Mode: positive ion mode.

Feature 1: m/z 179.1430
{"m_z": [55.0546, 67.0544, 69.0701, 69.9376, 79.0544, 81.0336, 81.0700, 83.0492, 83.0856, 91.0542, 93.0701, 95.0495, 95.0857, 96.9380, 105.0701, 107.0857, 109.0650, 109.1014, 119.0857, 121.1014, 123.0808, 123.1170, 133.1013, 135.1167, 137.0966, 155.9748, 161.1327, 179.1433], "h": [44, 177, 94, 69, 76, 177, 335, 43, 60, 115, 105, 91, 576, 44, 115, 63, 55, 183, 144, 119, 64, 57, 144, 53, 68, 167, 231, 999], "label": ["C4H7+", "C5H7+", "C5H9+", "", "C6H7+", "C5H5O+ loss of C7H14", "C6H9+ loss of C6H10O", "C5H7O+ loss of C7H12", "C6H11+ loss of C6H8O", "C7H7+ loss of C5H12O", "C7H9+ loss of C5H10O", "C6H7O+ loss of C6H12", "C7H11+ loss of C5H8O", "", "C8H9+ loss of C4H10O", "C8H11+ loss of C4H8O", "C7H9O+ loss of C5H10", "C8H13+ loss of C4H6O", "C9H11+ loss of C3H8O", "C9H13+ loss of C3H6O", "C8H11O+ loss of C4H8", "C9H15+ loss of C3H4O", "C10H13+ loss of C2H6O", "C10H15+ loss of C2H4O", "C9H13O+ loss of C3H6", "", "C12H17+ loss of H2O", "C12H19O+ precursor"]}
What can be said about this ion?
The ion is C12H19O+. Confidence 0.99.

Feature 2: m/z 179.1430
{"m_z": [55.0182, 55.0547, 57.0340, 67.0545, 69.0701, 79.0545, 81.0700, 83.0493, 83.0856, 91.0544, 93.0700, 95.0492, 95.0857, 96.9377, 105.0699, 107.0860, 109.0648, 109.1014, 119.0858, 121.1012, 123.0806, 123.1169, 133.1013, 135.1171, 137.0964, 155.9747, 161.1327, 179.1434], "h": [77, 70, 50, 297, 83, 124, 538, 72, 37, 119, 189, 88, 640, 40, 138, 120, 116, 285, 239, 125, 76, 152, 149, 208, 50, 160, 354, 999], "label": ["C3H3O+", "C4H7+", "C3H5O+", "C5H7+", "C5H9+", "C6H7+", "C6H9+ loss of C6H10O", "C5H7O+ loss of C7H12", "C6H11+ loss of C6H8O", "C7H7+ loss of C5H12O", "C7H9+ loss of C5H10O", "C6H7O+ loss of C6H12", "C7H11+ loss of C5H8O", "", "C8H9+ loss of C4H10O", "C8H11+ loss of C4H8O", "C7H9O+ loss of C5H10", "C8H13+ loss of C4H6O", "C9H11+ loss of C3H8O", "C9H13+ loss of C3H6O", "C8H11O+ loss of C4H8", "C9H15+ loss of C3H4O", "C10H13+ loss of C2H6O", "C10H15+ loss of C2H4O", "C9H13O+ loss of C3H6", "", "C12H17+ loss of H2O", "C12H19O+ precursor"]}
Identity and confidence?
The ion is C12H19O+. Confidence 1.00.

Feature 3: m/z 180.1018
{"m_z": [70.0491, 122.0596, 134.0964, 152.0701, 162.0913, 171.0385, 180.1019], "h": [43, 38, 760, 22, 631, 25, 999], "label": ["", "C7H8NO+ loss of C3H6O", "C9H12N+ loss of CH2O2", "", "C10H12NO+ loss of H2O", "", "C10H14NO2+ precursor"]}
Identity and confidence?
C10H14NO2+; most likely C10H13NO2 as [M+H]+. No structure assigned. Confidence 0.93.
Candidates for C10H13NO2 [M+H]+, with the chance of each: N-Methylphenylalanine, CNC(Cc1ccccc1)C(=O)O 0.06; fusaric acid, CCCCc1ccc(C(=O)O)nc1 0.04; none of these 0.90

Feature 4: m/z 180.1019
{"m_z": [50.9713, 110.0595, 120.0809, 121.8659, 122.0599, 148.0753, 162.1275, 180.1016], "h": [10, 14, 79, 10, 195, 107, 21, 999], "label": ["", "C6H8NO+ loss of C4H6O", "C8H10N+ loss of C2H4O2", "", "C7H8NO+ loss of C3H6O", "C9H10NO+ loss of CH4O", "", "C10H14NO2+ precursor"]}
Which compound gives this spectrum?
C10H14NO2+; most likely C10H13NO2 as [M+H]+. No structure assigned. Confidence 0.95.

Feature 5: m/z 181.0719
{"m_z": [67.0292, 69.0447, 83.0603, 96.0554, 108.0554, 110.0711, 122.0582, 135.0663, 137.0820, 138.0660, 163.0613, 181.0717], "h": [7, 9, 5, 9, 23, 40, 6, 29, 56, 178, 33, 999], "label": ["C3H3N2+", "C3H5N2+", "", "", "C5H6N3+ loss of C2H3NO2", "C5H8N3+ loss of C2HNO2", "", "C6H7N4+ loss of CH2O2", "C6H9N4+ loss of CO2", "C6H8N3O+ loss of HNCO", "C7H7N4O+ loss of H2O", "C7H9N4O2+ precursor"]}
Best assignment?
C7H8N4O2, seen as [M+H]+. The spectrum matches Theobromine, Cn1cnc2c1c(=O)[nH]c(=O)n2C (MSI level 2). (Organoheterocyclic compounds > Imidazopyrimidines).

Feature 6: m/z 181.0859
{"m_z": [57.0339, 67.0546, 69.0701, 71.0493, 79.0543, 81.0337, 81.0700, 83.0857, 91.0544, 93.0338, 93.0701, 95.0857, 97.0649, 105.0699, 107.0494, 107.0856, 113.0233, 121.0286, 121.1014, 135.0442, 135.0805, 135.1170, 139.0391, 152.0472, 153.0547, 163.0754, 163.1483, 181.0861], "h": [15, 48, 25, 153, 54, 13, 63, 37, 24, 16, 68, 57, 13, 16, 15, 53, 13, 58, 43, 52, 57, 15, 233, 28, 167, 258, 42, 999], "label": ["C3H5O+", "C5H7+", "C5H9+", "C4H7O+", "C6H7+", "C5H5O+", "C6H9+", "C6H11+ loss of C4H2O3", "C7H7+ loss of C3H6O3", "C6H5O+ loss of C4H8O2", "C7H9+ loss of C3H4O3", "C7H11+ loss of C3H2O3", "C6H9O+ loss of C4H4O2", "C8H9+ loss of C2H4O3", "C7H7O+ loss of C3H6O2", "C8H11+ loss of C2H2O3", "C5H5O3+ loss of C5H8", "C7H5O2+ loss of C3H8O", "", "C8H7O2+ loss of C2H6O", "C9H11O+ loss of CH2O2", "", "C7H7O3+ loss of C3H6", "C8H8O3+•", "C8H9O3+ loss of C2H4", "C10H11O2+ loss of H2O", "", "C10H13O3+ precursor"]}
Which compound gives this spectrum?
C10H13O3+; most likely C10H12O3 as [M+H]+. No structure assigned. Confidence 0.80.
Candidates for C10H12O3 [M+H]+, with the chance of each: 1-(2,4-Dihydroxyphenyl)-1-butanone, CCCC(=O)c1ccc(O)cc1O 0.07; 4-hydroxy-6-[(E)-pent-1-enyl]pyran-2-one, CCCC=Cc1cc(O)cc(=O)o1 0.05; none of these 0.88

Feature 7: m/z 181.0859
{"m_z": [67.0545, 69.0701, 69.9382, 71.0492, 79.0543, 81.0699, 83.0490, 83.0855, 91.0543, 93.0702, 95.0492, 105.0335, 107.0854, 109.1012, 111.0442, 111.0804, 117.0696, 121.0648, 121.1012, 123.0807, 125.0597, 135.0807, 135.1162, 139.0756, 153.0912, 163.0748, 163.1120, 181.0859], "h": [216, 61, 382, 77, 295, 105, 88, 63, 117, 736, 71, 64, 296, 72, 248, 105, 221, 129, 302, 122, 119, 926, 59, 286, 825, 375, 127, 999], "label": ["C5H7+", "C5H9+", "", "C4H7O+", "C6H7+", "C6H9+", "C5H7O+ loss of C5H6O2", "C6H11+ loss of C4H2O3", "C7H7+ loss of C3H6O3", "C7H9+ loss of C3H4O3", "C6H7O+ loss of C4H6O2", "C7H5O+ loss of C3H8O2", "C8H11+ loss of C2H2O3", "C8H13+ loss of C2O3", "C6H7O2+ loss of C4H6O", "C7H11O+ loss of C3H2O2", "C9H9+ loss of CH2O2 + H2O", "C8H9O+ loss of C2H4O2", "", "C8H11O+ loss of C2H2O2", "C7H9O2+ loss of C3H4O", "C9H11O+ loss of CH2O2", "", "C8H11O2+ loss of C2H2O", "C9H13O2+ loss of CO", "C10H11O2+ loss of H2O", "", "C10H13O3+ precursor"]}
Annotation?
The ion is C10H13O3+. Confidence 1.00.

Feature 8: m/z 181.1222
{"m_z": [55.0546, 57.0702, 67.0544, 69.0700, 71.0492, 79.0543, 81.0336, 81.0700, 83.0490, 83.0857, 91.0544, 93.0699, 95.0856, 97.0648, 107.0856, 109.1013, 117.0699, 119.0856, 121.0647, 121.1012, 123.0803, 125.0598, 135.1169, 139.0752, 145.1014, 163.1119, 163.1484, 181.1223], "h": [41, 20, 59, 79, 33, 74, 49, 147, 21, 60, 21, 164, 179, 62, 267, 21, 19, 37, 43, 240, 66, 42, 344, 85, 102, 279, 40, 999], "label": ["C4H7+", "C4H9+", "C5H7+", "C5H9+", "", "C6H7+", "", "C6H9+", "", "C6H11+ loss of C5H6O2", "C7H7+ loss of C4H10O2", "C7H9+ loss of C4H8O2", "C7H11+ loss of C4H6O2", "C6H9O+ loss of C5H8O", "C8H11+ loss of C3H6O2", "C8H13+ loss of C3H4O2", "", "C9H11+ loss of C2H6O2", "C8H9O+ loss of C3H8O", "C9H13+ loss of C2H4O2", "C8H11O+ loss of C3H6O", "C7H9O2+ loss of C4H8", "C10H15+ loss of CH2O2", "C8H11O2+ loss of C3H6", "C11H13+ loss of 2 H2O", "C11H15O+ loss of H2O", "", "C11H17O2+ precursor"]}
Which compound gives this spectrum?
Level 2: Dihydroactinidiolide | C11H16O2 | [M+H]+ | CC1(C)CCCC2(C)OC(=O)C=C12.
